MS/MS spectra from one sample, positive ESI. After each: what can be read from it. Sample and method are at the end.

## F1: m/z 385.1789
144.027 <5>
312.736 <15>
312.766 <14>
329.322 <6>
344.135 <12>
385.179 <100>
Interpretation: Not annotated. It comes off at 7.0 min.

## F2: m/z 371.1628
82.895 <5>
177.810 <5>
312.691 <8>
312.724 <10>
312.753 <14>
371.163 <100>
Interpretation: Not annotated. It comes off at 6.9 min.

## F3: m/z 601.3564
84.081 <56> [C5H10N+]
100.040 <28> [C4H6NO2+]
102.092 <24> [C5H12NO+]
112.040 <5> [C5H6NO2+]
122.097 <4> [C8H12N+]
137.107 <8> [C8H13N2+]
138.091 <9> [C8H12NO+]
154.086 <16> [C8H12NO2+]
165.102 <21> [C9H13N2O+]
166.086 <15> [C9H12NO2+]
168.102 <6> [C9H14NO2+]
183.113 <21> [C9H15N2O2+]
184.097 <6> [C9H14NO3+]
201.123 <100> [C9H17N2O3+]
283.129 <14> [C13H19N2O5+]
301.139 <4> [C13H21N2O6+]
401.240 <52> [C18H33N4O6+]
601.356 <66> [C27H49N6O9+ (precursor)]
Interpretation: Neutral formula C27H48N6O9 ([M+H]+); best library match deferrioxamine E, SMILES O=C1CCC(=O)N(O)CCCCCNC(=O)CCC(=O)N(O)CCCCCNC(=O)CCC(=O)N(O)CCCCCN1. (Macrolactams). It comes off at 5.3 min.

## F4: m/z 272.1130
122.097 <4>
138.055 <100> [C7H8NO2+]
150.092 <4>
166.087 <3>
168.102 <6> [C9H14NO2+]
180.102 <20> [C10H14NO2+]
184.061 <61> [C8H10NO4+]
208.097 <4> [C11H14NO3+]
212.092 <3>
226.108 <88> [C11H16NO4+]
Interpretation: Ion C12H18NO6+, likely [M+H]+ of C12H17NO6; structure open. Class: Carboxylic acids and derivatives. (p = 0.95). It comes off at 5.5 min.

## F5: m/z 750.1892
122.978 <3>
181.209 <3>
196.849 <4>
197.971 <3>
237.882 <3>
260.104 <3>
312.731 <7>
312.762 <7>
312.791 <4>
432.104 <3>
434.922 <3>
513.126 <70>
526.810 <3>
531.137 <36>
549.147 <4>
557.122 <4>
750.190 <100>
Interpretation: No annotation. It comes off at 7.0 min.

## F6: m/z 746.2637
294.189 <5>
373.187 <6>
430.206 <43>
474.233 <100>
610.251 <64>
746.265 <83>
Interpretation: No annotation. It comes off at 6.8 min.

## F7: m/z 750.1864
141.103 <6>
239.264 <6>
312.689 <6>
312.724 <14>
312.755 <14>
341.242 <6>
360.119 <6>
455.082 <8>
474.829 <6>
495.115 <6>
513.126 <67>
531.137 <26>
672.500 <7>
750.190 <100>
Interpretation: Unassigned. It comes off at 7.0 min.

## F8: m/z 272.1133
138.055 <100> [C7H8NO2+]
150.092 <3>
168.102 <5> [C9H14NO2+]
180.102 <21> [C10H14NO2+]
184.061 <65> [C8H10NO4+]
208.097 <5> [C11H14NO3+]
212.092 <3>
226.108 <93> [C11H16NO4+]
Interpretation: Ion C12H18NO6+, likely [M+H]+ of C12H17NO6; structure open. Class: Carboxylic acids and derivatives. (p = 0.95). It comes off at 5.7 min.

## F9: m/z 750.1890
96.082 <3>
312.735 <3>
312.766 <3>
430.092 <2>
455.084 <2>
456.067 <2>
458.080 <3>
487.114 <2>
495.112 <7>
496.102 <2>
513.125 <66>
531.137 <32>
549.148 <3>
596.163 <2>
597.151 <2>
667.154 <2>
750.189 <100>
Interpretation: No annotation. It comes off at 7.1 min.

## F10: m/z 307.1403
166.061 <34> [C7H8N3O2+]
193.072 <41> [C8H9N4O2+]
194.056 <52> [C8H8N3O3+]
243.124 <10> [C13H15N4O+]
261.135 <100> [C13H17N4O2+]
307.140 <37> [C14H19N4O4+ (precursor)]
Interpretation: Ion C14H19N4O4+, likely [M+H]+ of C14H18N4O4; structure open. Class: Carboxylic acids and derivatives. (p = 0.97). It comes off at 5.8 min.
Ranked candidates for C14H18N4O4 [M+H]+: CCC(C)C(NC(=O)c1cc(C)c2c(=O)[nH][nH]c2n1)C(=O)O (in silico) 14%; something else 86%

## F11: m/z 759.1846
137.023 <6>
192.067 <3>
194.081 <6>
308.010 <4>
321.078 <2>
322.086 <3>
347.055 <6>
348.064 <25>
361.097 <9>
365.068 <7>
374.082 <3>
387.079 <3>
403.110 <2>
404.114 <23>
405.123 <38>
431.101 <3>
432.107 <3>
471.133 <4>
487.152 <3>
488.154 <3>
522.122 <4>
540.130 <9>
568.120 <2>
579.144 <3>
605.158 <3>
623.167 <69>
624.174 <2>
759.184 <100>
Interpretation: Unassigned. It comes off at 7.4 min.

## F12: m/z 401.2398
84.045 <3> [C4H6NO+]
84.081 <67> [C5H10N+]
85.089 <6>
100.040 <30> [C4H6NO2+]
102.092 <30> [C5H12NO+]
112.040 <4> [C5H6NO2+]
120.081 <4> [C8H10N+]
122.097 <5> [C8H12N+]
137.107 <9> [C8H13N2+]
138.091 <9> [C8H12NO+]
154.086 <14> [C8H12NO2+]
165.103 <17> [C9H13N2O+]
166.087 <8> [C9H12NO2+]
168.103 <4> [C9H14NO2+]
183.113 <14> [C9H15N2O2+]
184.097 <6> [C9H14NO3+]
201.124 <100> [C9H17N2O3+]
283.130 <7> [C13H19N2O5+]
312.659 <5>
312.692 <4>
401.240 <56> [C18H33N4O6+ (precursor)]
Interpretation: Level 3: C18H32N4O6 | [M+H]+ | Bisucaberin or isomer | O=C1CCC(=O)N(O)CCCCCNC(=O)CCC(=O)N(O)CCCCCN1. Class: Phenylpropanoids and polyketides / Macrolactams. It comes off at 5.3 min.

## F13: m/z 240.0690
103.022 <8> [C4H7OS+]
120.045 <8> [C7H6NO+]
178.032 <5> [C9H8NOS+]
190.032 <100> [C10H8NOS+]
208.043 <22> [C10H10NO2S+]
222.059 <19> [C11H12NO2S+]
240.069 <20> [C11H14NO3S+ (precursor)]
Interpretation: Ion C11H14NO3S+, likely [M+H]+ of C11H13NO3S; structure open. (p = 0.97). It comes off at 6.9 min.
Ranked candidates for C11H13NO3S [M+H]+: COC(O)C1CSC(c2ccccc2O)=N1 (in silico) 9%; COCC1(O)CSC(c2ccccc2O)=N1 (in silico) 4%; COC1(CO)CSC(c2ccccc2O)=N1 (in silico) 3%; COC1SC(c2ccccc2O)=NC1CO (in silico) 3%; something else 81%

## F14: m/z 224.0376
86.990 <3> [C3H3OS+]
105.001 <3> [C3H5O2S+]
113.964 <12> [C3NO2S+]
114.949 <2>
120.045 <61> [C7H6NO+]
131.975 <2>
137.964 <6>
141.959 <12> [C4NO3S+]
155.975 <14>
156.983 <6>
159.947 <2>
159.969 <7>
174.993 <3>
177.957 <9>
178.032 <37> [C9H8NOS+]
182.962 <3>
200.973 <13>
224.038 <100> [C10H10NO3S+ (precursor)]
Interpretation: [M+H]+ of C10H9NO3S: Dihydroaeruginoic acid, O=C(O)C1CSC(c2ccccc2O)=N1. Class: Carboxylic acids and derivatives. (p = 0.91). It comes off at 6.6 min.
Ranked candidates for C10H9NO3S [M+H]+: Dihydroaeruginoic acid, O=C(O)C1CSC(c2ccccc2O)=N1 91%; something else 9%

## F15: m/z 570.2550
98.097 <7> [C6H12N+]
115.087 <5> [C5H11N2O+]
137.024 <24> [C7H5O3+]
141.102 <78> [C7H13N2O+]
141.139 <7> [C8H17N2+]
192.066 <30> [C10H10NO3+]
194.082 <12> [C10H12NO3+]
220.061 <10> [C11H10NO4+]
233.092 <74> [C12H13N2O3+]
249.087 <7> [C12H13N2O4+]
276.134 <8> [C14H18N3O3+]
277.119 <84> [C14H17N2O4+]
290.150 <7> [C15H20N3O3+]
312.684 <6>
312.714 <8>
312.743 <8>
320.161 <10> [C16H22N3O4+]
332.160 <9> [C17H22N3O4+]
334.177 <7> [C17H24N3O4+]
351.202 <8>
390.212 <6>
434.239 <9> [C21H32N5O5+]
482.202 <7>
508.219 <13> [C26H30N5O6+]
526.232 <50> [C26H32N5O7+]
529.130 <18>
552.249 <12>
570.255 <100> [C28H36N5O8+ (precursor)]
Interpretation: Composition C28H36N5O8+; not identified further. (p = 0.92). It comes off at 7.5 min.

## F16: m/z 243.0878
145.076 <1>
172.087 <14> [C10H10N3+]
174.103 <1>
178.958 <1>
190.098 <1>
198.066 <2> [C11H8N3O+]
200.082 <3> [C11H10N3O+]
216.077 <12> [C11H10N3O2+]
218.093 <1>
243.088 <100> [C12H11N4O2+ (precursor)]
Interpretation: Level 2: lumichrome | C12H10N4O2 | [M+H]+ | Cc1cc2nc3[nH]c(=O)[nH]c(=O)c3nc2cc1C. (Organoheterocyclic compounds > Pteridines and derivatives). It comes off at 5.8 min.

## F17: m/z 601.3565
84.081 <58> [C5H10N+]
100.040 <29> [C4H6NO2+]
102.092 <28> [C5H12NO+]
112.040 <6> [C5H6NO2+]
122.096 <4> [C8H12N+]
137.108 <8> [C8H13N2+]
138.092 <11> [C8H12NO+]
154.086 <17> [C8H12NO2+]
165.102 <21> [C9H13N2O+]
166.087 <14> [C9H12NO2+]
168.102 <6> [C9H14NO2+]
183.113 <21> [C9H15N2O2+]
184.097 <7> [C9H14NO3+]
201.124 <100> [C9H17N2O3+]
283.129 <13> [C13H19N2O5+]
301.137 <4>
401.240 <50> [C18H33N4O6+]
601.356 <70> [C27H49N6O9+ (precursor)]
Interpretation: [M+H]+ of deferrioxamine E (C27H48N6O9); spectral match. O=C1CCC(=O)N(O)CCCCCNC(=O)CCC(=O)N(O)CCCCCNC(=O)CCC(=O)N(O)CCCCCN1. Compound class: Macrolactams. It comes off at 5.4 min.

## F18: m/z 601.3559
84.045 <4> [C4H6NO+]
84.081 <54> [C5H10N+]
100.040 <26> [C4H6NO2+]
102.092 <24> [C5H12NO+]
112.040 <5> [C5H6NO2+]
122.097 <3> [C8H12N+]
137.108 <5> [C8H13N2+]
138.091 <9> [C8H12NO+]
154.086 <16> [C8H12NO2+]
165.103 <22> [C9H13N2O+]
166.086 <12> [C9H12NO2+]
168.102 <4> [C9H14NO2+]
183.113 <18> [C9H15N2O2+]
184.097 <6> [C9H14NO3+]
201.124 <100> [C9H17N2O3+]
219.134 <3> [C9H19N2O4+]
283.129 <12> [C13H19N2O5+]
301.139 <6> [C13H21N2O6+]
312.679 <5>
319.233 <3> [C14H31N4O4+]
401.240 <49> [C18H33N4O6+]
601.356 <63> [C27H49N6O9+ (precursor)]
Interpretation: deferrioxamine E, C27H48N6O9, [M+H]+, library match (level 2). SMILES N1(O)CCCCCNC(=O)CCC(=O)N(O)CCCCCNC(=O)CCC(=O)N(O)CCCCCNC(=O)CCC1=O. (Macrolactams). It comes off at 5.5 min.

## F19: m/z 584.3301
84.081 <9> [C5H10N+]
100.040 <4> [C4H6NO2+]
138.091 <4> [C8H12NO+]
165.102 <4>
166.086 <100> [C9H12NO2+]
184.097 <5> [C9H14NO3+]
201.123 <13> [C9H17N2O3+]
283.129 <13> [C13H19N2O5+]
301.140 <19> [C13H21N2O6+]
401.240 <3>
501.256 <7> [C22H37N4O9+]
Interpretation: Composition C27H46N5O9+; not identified further. (p = 0.97). It comes off at 5.7 min.

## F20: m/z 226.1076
94.066 <5> [C6H8N+]
138.055 <100> [C7H8NO2+]
180.102 <13> [C10H14NO2+]
184.061 <20> [C8H10NO4+]
226.108 <10> [C11H16NO4+ (precursor)]
Interpretation: Composition C11H16NO4+; not identified further. (p = 1.00). It comes off at 5.5 min.

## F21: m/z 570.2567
84.081 <6> [C5H10N+]
98.097 <5> [C6H12N+]
137.023 <20> [C7H5O3+]
141.102 <68> [C7H13N2O+]
141.139 <6> [C8H17N2+]
192.066 <31> [C10H10NO3+]
194.082 <7> [C10H12NO3+]
220.062 <6>
233.092 <67> [C12H13N2O3+]
249.088 <5> [C12H13N2O4+]
276.135 <8> [C14H18N3O3+]
277.118 <74> [C14H17N2O4+]
288.134 <5> [C15H18N3O3+]
290.150 <7> [C15H20N3O3+]
306.147 <4>
307.177 <5>
320.161 <8> [C16H22N3O4+]
332.161 <11> [C17H22N3O4+]
351.203 <7>
390.214 <7>
434.240 <9> [C21H32N5O5+]
482.203 <5> [C24H28N5O6+]
508.220 <13> [C26H30N5O6+]
526.230 <41> [C26H32N5O7+]
529.130 <5>
552.247 <10> [C28H34N5O7+]
553.232 <6> [C28H33N4O8+]
570.256 <100> [C28H36N5O8+ (precursor)]
Interpretation: Composition C28H36N5O8+; not identified further. (p = 0.92). It comes off at 7.4 min.

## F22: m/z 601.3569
84.081 <70> [C5H10N+]
86.097 <4> [C5H12N+]
100.040 <29> [C4H6NO2+]
102.092 <29> [C5H12NO+]
112.040 <6> [C5H6NO2+]
120.081 <4> [C8H10N+]
122.097 <4> [C8H12N+]
137.108 <7> [C8H13N2+]
138.092 <13> [C8H12NO+]
154.086 <18> [C8H12NO2+]
165.103 <20> [C9H13N2O+]
166.086 <11> [C9H12NO2+]
168.102 <6> [C9H14NO2+]
183.113 <25> [C9H15N2O2+]
184.097 <6> [C9H14NO3+]
201.124 <100> [C9H17N2O3+]
283.129 <8> [C13H19N2O5+]
312.666 <7>
312.698 <9>
401.240 <55> [C18H33N4O6+]
459.169 <4>
601.356 <70> [C27H49N6O9+ (precursor)]
Interpretation: deferrioxamine E, C27H48N6O9, [M+H]+, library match (level 2). SMILES C1CC(=O)N(O)CCCCCNC(=O)CCC(=O)N(O)CCCCCNC(=O)CCC(=O)N(O)CCCCCNC1=O. Class: Phenylpropanoids and polyketides / Macrolactams. It comes off at 5.6 min.

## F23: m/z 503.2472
85.029 <5> [C4H5O2+]
169.047 <8> [C6H10NaO4+]
211.131 <12> [C10H20NaO3+]
312.760 <4>
312.791 <3>
315.105 <100> [C12H20NaO8+]
333.116 <10> [C12H22NaO9+]
503.247 <85> [C22H40NaO11+ (precursor)]
Interpretation: Ion C22H40NaO11+, likely [M+Na]+ of C22H40O11; structure open. Class: Fatty Acyls. (p = 0.98). It comes off at 6.5 min.
Ranked candidates for C22H40O11 [M+Na]+: CCCCCCCC(CC(=O)O)OC1OC(C)C(O)C(OC2OC(C)C(O)C(O)C2O)C1O 13%; CCCCCCCC(CC(=O)O)OC1OC(C)C(O)C(O)C1OC1OC(C)C(O)C(O)C1O 12%; something else 75%

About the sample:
Mass spectrometer: Q Exactive
Sample: run type: standard; material: siderophore standard mixture
Dataset: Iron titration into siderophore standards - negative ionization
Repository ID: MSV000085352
